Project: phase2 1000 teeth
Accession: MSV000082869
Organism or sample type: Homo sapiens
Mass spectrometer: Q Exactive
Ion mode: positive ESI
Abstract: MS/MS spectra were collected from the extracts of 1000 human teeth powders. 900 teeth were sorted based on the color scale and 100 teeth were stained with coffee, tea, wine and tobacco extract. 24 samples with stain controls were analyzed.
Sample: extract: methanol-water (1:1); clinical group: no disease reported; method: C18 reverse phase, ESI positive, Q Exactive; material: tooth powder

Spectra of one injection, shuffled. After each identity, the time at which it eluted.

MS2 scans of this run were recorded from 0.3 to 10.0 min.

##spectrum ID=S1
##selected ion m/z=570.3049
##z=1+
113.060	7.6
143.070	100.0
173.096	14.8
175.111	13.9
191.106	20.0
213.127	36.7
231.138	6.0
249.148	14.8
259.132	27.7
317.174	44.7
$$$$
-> Likely formula C32H40O8 ([M+NH4]+, ion C32H44NO8+). Likely class: Benzene and substituted derivatives. It comes off at 5.6 min.
Fragment ions: 113.060: C6H9O2+ | 143.070: C7H11O3+ | 173.096: C12H13O+ | 175.111: C12H15O+ | 191.106: C12H15O2+ | 213.127: C15H17O+ | 231.138: C15H19O2+ | 249.148: C15H21O3+ | 259.132: C16H19O3+ | 317.174: C19H25O4+

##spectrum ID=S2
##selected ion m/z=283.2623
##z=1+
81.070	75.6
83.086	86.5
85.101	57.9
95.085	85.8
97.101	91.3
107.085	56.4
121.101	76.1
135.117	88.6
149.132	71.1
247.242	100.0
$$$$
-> Composition C18H35O2+; not identified further. It comes off at 5.7 min.
Fragment ions: 81.070: C6H9+ | 83.086: C6H11+ | 85.101: C6H13+ (C12H22O2 lost) | 95.085: C7H11+ (C11H24O2 lost) | 97.101: C7H13+ (C11H22O2 lost) | 107.085: C8H11+ (C10H24O2 lost) | 121.101: C9H13+ (C9H22O2 lost) | 135.117: C10H15+ (C8H20O2 lost) | 149.132: C11H17+ (C7H18O2 lost) | 247.242: C18H31+ (2 H2O lost)

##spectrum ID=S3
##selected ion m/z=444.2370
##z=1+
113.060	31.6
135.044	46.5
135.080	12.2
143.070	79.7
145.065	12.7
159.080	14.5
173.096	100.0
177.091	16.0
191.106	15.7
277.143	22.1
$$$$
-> Likely formula C25H30O6 ([M+NH4]+, ion C25H34NO6+). Likely class: Benzene and substituted derivatives. It comes off at 5.2 min.
Fragment ions: 113.060: C6H9O2+ | 135.044: C8H7O2+ | 135.080: C9H11O+ | 143.070: C7H11O3+ | 145.065: C10H9O+ | 159.080: C11H11O+ | 173.096: C12H13O+ | 177.091: C11H13O2+ | 191.106: C12H15O2+ | 277.143: C16H21O4+ (C9H13NO2 lost)
Structure candidates for C25H30O6 [M+NH4]+, most likely first: C=C(C)C(=O)OCC(O)COc1ccc(C(C)(C)c2ccc(OCC3CO3)cc2)cc1 49% | not listed 51%

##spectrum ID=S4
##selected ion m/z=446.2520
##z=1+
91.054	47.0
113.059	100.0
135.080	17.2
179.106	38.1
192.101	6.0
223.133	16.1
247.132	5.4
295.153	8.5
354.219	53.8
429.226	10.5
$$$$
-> Likely formula C25H32O6 ([M+NH4]+, ion C25H36NO6+). Likely class: Benzene and substituted derivatives. It comes off at 5.3 min.
Fragment ions: 91.054: C7H7+ | 113.059: C6H9O2+ | 135.080: C9H11O+ | 179.106: C11H15O2+ | 192.101: C11H14NO2+ | 223.133: C13H19O3+ | 247.132: C15H19O3+ (C10H17NO3 lost) | 295.153: C16H23O5+ (C9H13NO lost) | 354.219: C23H30O3+• | 429.226: C25H33O6+ (NH3 lost)
Structure candidates for C25H32O6 [M+NH4]+, most likely first: C=C(C)C(=O)OCCOCCOc1ccc(C(C)(C)c2ccc(OCCO)cc2)cc1 46% | not listed 54%

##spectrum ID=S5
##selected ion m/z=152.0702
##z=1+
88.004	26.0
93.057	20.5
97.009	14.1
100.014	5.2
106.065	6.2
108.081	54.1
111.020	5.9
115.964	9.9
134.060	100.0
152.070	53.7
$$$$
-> Likely formula C8H9NO2 ([M+H]+, ion C8H10NO2+). Likely class: Benzene and substituted derivatives. It comes off at 5.9 min.
Fragment ions: 93.057: C6H7N+• | 106.065: C7H8N+ (CH2O2 lost) | 108.081: C7H10N+ (CO2 lost) | 134.060: C8H8NO+ (H2O lost) | 152.070: precursor
Structure candidates for C8H9NO2 [M+H]+, most likely first: 4-(Methylamino)benzoic acid, CNc1ccc(C(=O)O)cc1 48% | 1-methyl-6-methylidenepyridine-3-carboxylic acid, C=C1C=CC(C(=O)O)=CN1C 14% | not listed 38%

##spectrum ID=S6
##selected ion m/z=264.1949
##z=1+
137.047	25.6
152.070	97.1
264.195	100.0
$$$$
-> Likely formula C16H25NO2 ([M+H]+, ion C16H26NO2+). Likely class: Benzene and substituted derivatives. It comes off at 5.8 min.
Fragment ions: 137.047: C7H7NO2+• | 152.070: C8H10NO2+ (C8H16 lost) | 264.195: precursor
Structure candidates for C16H25NO2 [M+H]+, most likely first: 2-ethylhexyl 4-(methylamino)benzoate, CCCCC(CC)COC(=O)c1ccc(NC)cc1 30% | octan-2-yl 4-(methylamino)benzoate, CCCCCCC(C)OC(=O)c1ccc(NC)cc1 8% | not listed 62%

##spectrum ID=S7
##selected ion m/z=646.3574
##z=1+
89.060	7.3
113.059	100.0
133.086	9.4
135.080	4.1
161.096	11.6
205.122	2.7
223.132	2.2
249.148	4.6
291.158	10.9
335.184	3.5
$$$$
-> [M+NH4]+ of C35H48O10; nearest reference C=C(C)C(=O)OCCOCCOCCOc1ccc(C(C)(C)c2ccc(OCCOCCOCCOC(=O)C(=C)C)cc2)cc1, or a close isomer. It comes off at 5.5 min.
Fragment ions: 113.059: C6H9O2+ | 135.080: C9H11O+ | 161.096: C11H13O+ | 205.122: C13H17O2+ | 291.158: C17H23O4+ | 335.184: C19H27O5+

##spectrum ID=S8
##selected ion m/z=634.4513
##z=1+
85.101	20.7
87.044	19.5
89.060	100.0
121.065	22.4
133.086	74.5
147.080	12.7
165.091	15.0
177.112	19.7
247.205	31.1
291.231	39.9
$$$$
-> Level 2: Nonoxynol-9 | C33H60O10 | [M+NH4]+ | CCCCCCCCCc1ccc(OCCOCCOCCOCCOCCOCCOCCOCCOCCO)cc1. Belongs to Benzenoids / Phenol ethers. It comes off at 5.6 min.
Fragment ions: 85.101: C6H13+ from *CCCCCC | 87.044: C4H7O2+ | 89.060: C4H9O2+ from *CCOCCO | 121.065: C8H9O+ | 133.086: C6H13O3+ from *CCOCCOCCO | 147.080: C10H11O+ | 165.091: C10H13O2+ | 177.112: C8H17O4+ from *CCOCCOCCOCCO | 247.205: C17H27O+ from *CCOc1ccc(CCCCCCCCC)cc1 | 291.231: C19H31O2+ from *CCOCCOc1ccc(CCCCCCCCC)cc1

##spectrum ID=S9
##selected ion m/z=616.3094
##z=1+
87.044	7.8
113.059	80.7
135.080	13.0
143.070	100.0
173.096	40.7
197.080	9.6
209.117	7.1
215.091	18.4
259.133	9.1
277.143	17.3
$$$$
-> Likely formula C33H42O10 ([M+NH4]+, ion C33H46NO10+). Likely class: Benzene and substituted derivatives. It comes off at 5.3 min.
Fragment ions: 87.044: C4H7O2+ | 113.059: C6H9O2+ | 135.080: C9H11O+ | 143.070: C7H11O3+ | 173.096: C12H13O+ | 197.080: C10H13O4+ | 209.117: C12H17O3+ | 215.091: C10H15O5+ | 259.133: C16H19O3+ | 277.143: C16H21O4+

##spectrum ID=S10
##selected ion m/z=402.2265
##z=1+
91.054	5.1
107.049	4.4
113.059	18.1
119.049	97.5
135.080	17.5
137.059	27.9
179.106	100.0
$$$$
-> Composition C23H32NO5+; not identified further. Likely class: Benzene and substituted derivatives. It comes off at 5.3 min.
Fragment ions: 91.054: C7H7+ | 107.049: C7H7O+ | 113.059: C6H9O2+ | 119.049: C8H7O+ | 135.080: C9H11O+ | 137.059: C8H9O2+ | 179.106: C11H15O2+

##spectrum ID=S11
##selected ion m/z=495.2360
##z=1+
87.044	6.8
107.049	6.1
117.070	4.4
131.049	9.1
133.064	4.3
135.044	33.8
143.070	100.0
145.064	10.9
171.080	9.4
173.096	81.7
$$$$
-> Composition C29H35O7+; not identified further. Likely class: Benzene and substituted derivatives. It comes off at 5.3 min.
Fragment ions: 87.044: C4H7O2+ | 107.049: C7H7O+ | 117.070: C9H9+ | 131.049: C9H7O+ | 133.064: C9H9O+ | 135.044: C8H7O2+ | 143.070: C7H11O3+ | 145.064: C10H9O+ | 171.080: C12H11O+ | 173.096: C12H13O+

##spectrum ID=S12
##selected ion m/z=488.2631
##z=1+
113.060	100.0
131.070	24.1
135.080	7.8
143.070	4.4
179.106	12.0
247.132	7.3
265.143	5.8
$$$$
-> Likely formula C27H34O7 ([M+NH4]+, ion C27H38NO7+). Likely class: Benzene and substituted derivatives. It comes off at 5.4 min.
Fragment ions: 113.060: C6H9O2+ | 131.070: C6H11O3+ | 135.080: C9H11O+ | 143.070: C7H11O3+ | 179.106: C11H15O2+ | 247.132: C15H19O3+ | 265.143: C15H21O4+

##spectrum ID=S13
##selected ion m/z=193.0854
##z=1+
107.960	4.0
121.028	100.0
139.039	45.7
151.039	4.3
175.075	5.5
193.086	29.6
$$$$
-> Composition C11H13O3+; not identified further. It comes off at 5.3 min.
Fragment ions: 121.028: C7H5O2+ (C4H8O lost) | 139.039: C7H7O3+ (C4H6 lost) | 151.039: C8H7O3+ (C3H6 lost) | 175.075: C11H11O2+ (H2O lost) | 193.086: precursor

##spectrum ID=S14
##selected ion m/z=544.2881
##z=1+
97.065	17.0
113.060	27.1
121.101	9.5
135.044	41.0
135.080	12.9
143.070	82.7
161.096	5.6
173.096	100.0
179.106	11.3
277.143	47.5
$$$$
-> Likely formula C30H38O8 ([M+NH4]+, ion C30H42NO8+). Likely class: Benzene and substituted derivatives. It comes off at 5.3 min.
Fragment ions: 97.065: C6H9O+ | 113.060: C6H9O2+ | 121.101: C9H13+ | 135.044: C8H7O2+ | 135.080: C9H11O+ | 143.070: C7H11O3+ | 161.096: C11H13O+ | 173.096: C12H13O+ | 179.106: C11H15O2+ | 277.143: C16H21O4+
Structure candidates for C30H38O8 [M+NH4]+, most likely first: C=C(C)C(=O)OCC(O)COc1ccc(C(C)(C)c2ccc(OCC(COC(=O)C(=C)C)OC)cc2)cc1 (in silico) 9% | C=C(C)C(=O)OCC(O)COc1ccc(C(C)(C)c2ccc(OCC(COC)OC(=O)C(=C)C)cc2)cc1 (in silico) 6% | C=C(C)C(=O)OCC(O)COc1ccc(C(C)(C)c2ccc(OCC(O)COC(=O)C(=C)C)cc2C)cc1 5% | not listed 80%

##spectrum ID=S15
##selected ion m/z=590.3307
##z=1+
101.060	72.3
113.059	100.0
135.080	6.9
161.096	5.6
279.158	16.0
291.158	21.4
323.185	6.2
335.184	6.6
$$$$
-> Level 3: related to the [M+NH4]+ ion of a known compound, C=C(C)C(=O)OCCOCCOCCOc1ccc(C(C)(C)c2ccc(OCCOCCOCCOC(=O)C(=C)C)cc2)cc1, with -C3H4O (-56.0262 Da). Ion C32H48NO9+, neutral C32H44O9. The link is tentative. It comes off at 5.7 min.
Fragment ions: 101.060: C5H9O2+ | 113.059: C6H9O2+ | 135.080: C9H11O+ | 161.096: C11H13O+ | 279.158: C16H23O4+ | 291.158: C17H23O4+ | 323.185: C18H27O5+ | 335.184: C19H27O5+

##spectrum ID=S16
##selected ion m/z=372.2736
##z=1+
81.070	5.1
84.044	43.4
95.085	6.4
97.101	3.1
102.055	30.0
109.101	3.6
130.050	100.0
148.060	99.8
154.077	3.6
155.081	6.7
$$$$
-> Likely formula C20H37NO5 ([M+H]+, ion C20H38NO5+). Likely class: Carboxylic acids and derivatives. It comes off at 5.3 min.
Fragment ions: 81.070: C6H9+ | 84.044: C4H6NO+ | 95.085: C7H11+ | 102.055: C4H8NO2+ | 130.050: C5H8NO3+ | 148.060: C5H10NO4+
Structure candidates for C20H37NO5 [M+H]+, most likely first: 2-(pentadecanoylamino)pentanedioic acid, CCCCCCCCCCCCCCC(=O)NC(CCC(=O)O)C(=O)O (in silico) 10% | not listed 90%

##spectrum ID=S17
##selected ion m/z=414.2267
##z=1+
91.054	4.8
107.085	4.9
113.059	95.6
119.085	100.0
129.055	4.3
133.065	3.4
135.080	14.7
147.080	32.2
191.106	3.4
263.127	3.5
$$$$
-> Composition C24H32NO5+; not identified further. It comes off at 5.4 min.
Fragment ions: 91.054: C7H7+ | 107.085: C8H11+ | 113.059: C6H9O2+ | 119.085: C9H11+ | 129.055: C6H9O3+ | 135.080: C9H11O+ | 147.080: C10H11O+

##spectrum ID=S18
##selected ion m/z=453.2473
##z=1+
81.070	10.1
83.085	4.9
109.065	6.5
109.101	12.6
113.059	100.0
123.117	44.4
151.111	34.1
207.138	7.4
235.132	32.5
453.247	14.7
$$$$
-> Composition C24H37O8+; not identified further. It comes off at 5.5 min.
Fragment ions: 81.070: C6H9+ | 83.085: C6H11+ | 109.065: C7H9O+ | 109.101: C8H13+ | 113.059: C6H9O2+ | 123.117: C9H15+ | 151.111: C10H15O+ | 207.138: C13H19O2+ | 235.132: C14H19O3+ | 453.247: precursor

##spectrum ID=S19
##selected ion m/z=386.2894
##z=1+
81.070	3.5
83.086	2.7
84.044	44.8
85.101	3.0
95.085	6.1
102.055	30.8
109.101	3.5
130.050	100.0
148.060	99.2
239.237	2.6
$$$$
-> Level 2: C21H39NO5 | [M+H]+ | CCCCCCCCCCCCCCCC(=O)NC(CCC(=O)O)C(=O)O Branching and double-bond position are not determined by this spectrum. It comes off at 5.6 min.
Fragment ions: 81.070: C6H9+ | 83.086: C6H11+ | 84.044: C4H6NO+ | 85.101: C6H13+ | 95.085: C7H11+ | 102.055: C4H8NO2+ | 109.101: C8H13+ | 130.050: C5H8NO3+ | 148.060: C5H10NO4+ | 239.237: C16H31O+ (C5H9NO4 lost)

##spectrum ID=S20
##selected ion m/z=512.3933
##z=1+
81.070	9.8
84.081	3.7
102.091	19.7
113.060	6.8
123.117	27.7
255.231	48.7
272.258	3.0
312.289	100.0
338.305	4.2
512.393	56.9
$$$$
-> Tentative composition C29H54NO6+. It comes off at 5.3 min.
Fragment ions: 81.070: C6H9+ | 102.091: C5H12NO+ | 113.060: C6H9O2+ | 123.117: C9H15+ | 255.231: C16H31O2+ | 312.289: C19H38NO2+ | 338.305: C21H40NO2+ (C8H14O4 lost) | 512.393: precursor

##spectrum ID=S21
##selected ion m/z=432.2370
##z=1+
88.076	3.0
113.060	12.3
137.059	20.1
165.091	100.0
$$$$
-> Tentative composition C24H34NO6+. It comes off at 5.2 min.
Fragment ions: 113.060: C6H9O2+ | 137.059: C8H9O2+ | 165.091: C10H13O2+

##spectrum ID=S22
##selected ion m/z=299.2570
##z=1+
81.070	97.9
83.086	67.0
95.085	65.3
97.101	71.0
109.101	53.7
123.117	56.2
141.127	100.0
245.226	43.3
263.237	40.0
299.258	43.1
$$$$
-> Composition C18H35O3+; not identified further. It comes off at 5.8 min.
Fragment ions: 81.070: C6H9+ | 83.086: C6H11+ | 95.085: C7H11+ | 97.101: C7H13+ | 109.101: C8H13+ (C10H22O3 lost) | 123.117: C9H15+ (C9H20O3 lost) | 141.127: C9H17O+ (C9H18O2 lost) | 245.226: C18H29+ (3 H2O lost) | 263.237: C18H31O+ (2 H2O lost) | 299.258: precursor

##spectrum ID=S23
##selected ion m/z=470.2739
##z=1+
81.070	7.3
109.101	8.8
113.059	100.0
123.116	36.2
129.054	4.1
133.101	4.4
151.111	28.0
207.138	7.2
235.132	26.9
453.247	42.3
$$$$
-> Likely formula C24H36O8 ([M+NH4]+, ion C24H40NO8+). It comes off at 5.5 min.
Fragment ions: 81.070: C6H9+ | 109.101: C8H13+ | 113.059: C6H9O2+ | 123.116: C9H15+ | 129.054: C6H9O3+ | 133.101: C10H13+ | 151.111: C10H15O+ | 207.138: C13H19O2+ | 235.132: C14H19O3+ | 453.247: C24H37O8+ (NH3 lost)

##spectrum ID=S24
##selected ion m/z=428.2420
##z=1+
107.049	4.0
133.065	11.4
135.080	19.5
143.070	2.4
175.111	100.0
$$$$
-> Composition C25H34NO5+; not identified further. Likely class: Benzene and substituted derivatives. It comes off at 5.5 min.
Fragment ions: 133.065: C9H9O+ | 135.080: C9H11O+ | 175.111: C12H15O+

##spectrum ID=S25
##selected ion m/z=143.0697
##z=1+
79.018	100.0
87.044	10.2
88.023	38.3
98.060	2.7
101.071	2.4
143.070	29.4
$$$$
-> Composition C7H11O3+; not identified further. Possibly formed in the source. It comes off at 5.3 min.
Fragment ions: 79.018: C5H3O+ (C2H8O2 lost) | 87.044: C4H7O2+ (C3H4O lost) | 143.070: precursor

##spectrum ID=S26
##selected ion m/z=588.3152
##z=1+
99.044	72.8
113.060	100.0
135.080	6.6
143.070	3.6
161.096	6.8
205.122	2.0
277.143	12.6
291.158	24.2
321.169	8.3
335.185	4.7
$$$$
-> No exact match. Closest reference: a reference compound, C=C(C)C(=O)OCCOCCOCCOc1ccc(C(C)(C)c2ccc(OCCOCCOCCOC(=O)C(=C)C)cc2)cc1 ([M+NH4]+ 646.3586), shifted by -58.0419 (-C3H6O). Ion C32H46NO9+, neutral C32H42O9. Treat the relationship as a lead only. It comes off at 5.7 min.
Fragment ions: 99.044: C5H7O2+ | 113.060: C6H9O2+ | 135.080: C9H11O+ | 161.096: C11H13O+ | 205.122: C13H17O2+ | 277.143: C16H21O4+ | 291.158: C17H23O4+ | 321.169: C18H25O5+ | 335.185: C19H27O5+

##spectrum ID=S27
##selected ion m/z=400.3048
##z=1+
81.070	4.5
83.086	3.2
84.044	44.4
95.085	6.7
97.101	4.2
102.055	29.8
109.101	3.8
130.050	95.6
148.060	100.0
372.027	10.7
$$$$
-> C22H41NO5, [M+H]+, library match (level 2). SMILES CCCCCCCCCCCCCCCCC(=O)NC(CCC(=O)O)C(=O)O Branching and double-bond position are not determined by this spectrum. It comes off at 5.8 min.
Fragment ions: 81.070: C6H9+ | 83.086: C6H11+ | 84.044: C4H6NO+ | 95.085: C7H11+ | 97.101: C7H13+ | 102.055: C4H8NO2+ | 109.101: C8H13+ | 130.050: C5H8NO3+ | 148.060: C5H10NO4+

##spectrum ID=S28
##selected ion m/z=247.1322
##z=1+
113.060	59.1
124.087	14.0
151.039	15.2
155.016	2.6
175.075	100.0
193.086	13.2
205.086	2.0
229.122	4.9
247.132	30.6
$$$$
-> Composition C15H19O3+; not identified further. It comes off at 5.8 min.
Fragment ions: 113.060: C6H9O2+ (C9H10O lost) | 151.039: C8H7O3+ (C7H12 lost) | 175.075: C11H11O2+ (C4H8O lost) | 193.086: C11H13O3+ (C4H6 lost) | 229.122: C15H17O2+ (H2O lost) | 247.132: precursor
